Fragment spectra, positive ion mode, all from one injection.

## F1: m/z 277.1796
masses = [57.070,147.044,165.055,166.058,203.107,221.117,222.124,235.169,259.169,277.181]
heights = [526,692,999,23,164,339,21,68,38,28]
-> Assigned ions: 221.117 C13H17O3+, 165.055 C9H9O3+, 147.044 C9H7O2+, 57.070 C4H9+. The ion is C17H25O3+. Class: Cinnamic acids and derivatives. Estimated probability 1.00. tR 4.1 min.

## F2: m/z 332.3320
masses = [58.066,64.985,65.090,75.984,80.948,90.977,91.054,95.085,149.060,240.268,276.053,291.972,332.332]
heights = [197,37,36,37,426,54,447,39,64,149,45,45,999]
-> Main product ions: 240.268 C16H34N+, 95.085 C7H11+, 91.054 C7H7+, 58.066 C3H8N+. [M]+ of C23H42N: Benzyl-dimethyl-tetradecylammonium, CCCCCCCCCCCCCC[N+](C)(C)Cc1ccccc1, or an isomer much like it. Estimated probability 0.97. tR 4.2 min.
Structure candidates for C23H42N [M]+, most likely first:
- 0.97 Benzyl-dimethyl-tetradecylammonium, CCCCCCCCCCCCCC[N+](C)(C)Cc1ccccc1
- 0.03 none of these

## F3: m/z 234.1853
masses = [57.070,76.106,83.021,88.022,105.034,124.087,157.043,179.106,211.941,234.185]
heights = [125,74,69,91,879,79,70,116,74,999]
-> Fragments: 105.034 C7H5O+, 57.070 C4H9+. The ion is C15H24NO+. Estimated probability 1.00. tR 4.2 min.

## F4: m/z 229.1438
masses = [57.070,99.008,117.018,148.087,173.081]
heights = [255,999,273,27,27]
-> Fragment formulas: 117.018 C4H5O4+, 99.008 C4H3O3+, 57.070 C4H9+. Likely formula C12H20O4 ([M+H]+, ion C12H21O4+). Class: Fatty Acyls. Estimated probability 0.99. tR 4.2 min.
Structure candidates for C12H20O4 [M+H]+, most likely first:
- 0.30 bis(2-methylpropyl) (E)-but-2-enedioate, CC(C)COC(=O)C=CC(=O)OCC(C)C
- 0.29 Dibutyl maleate, CCCCOC(=O)C=CC(=O)OCCCC
- 0.05 bis(2-methylpropyl) 2-methylidenepropanedioate, C=C(C(=O)OCC(C)C)C(=O)OCC(C)C
- 0.36 none of these

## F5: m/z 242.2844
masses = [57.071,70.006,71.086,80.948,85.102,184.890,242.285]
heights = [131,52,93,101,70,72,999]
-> Assigned ions: 85.102 C6H13+, 71.086 C5H11+, 57.071 C4H9+. The ion is C16H36N+. Class: Organonitrogen compounds. Estimated probability 1.00. tR 4.2 min.

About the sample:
MS platform: Q Exactive
Run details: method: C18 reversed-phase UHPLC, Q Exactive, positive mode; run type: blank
Project: EMP 500 Metabolomics
Repository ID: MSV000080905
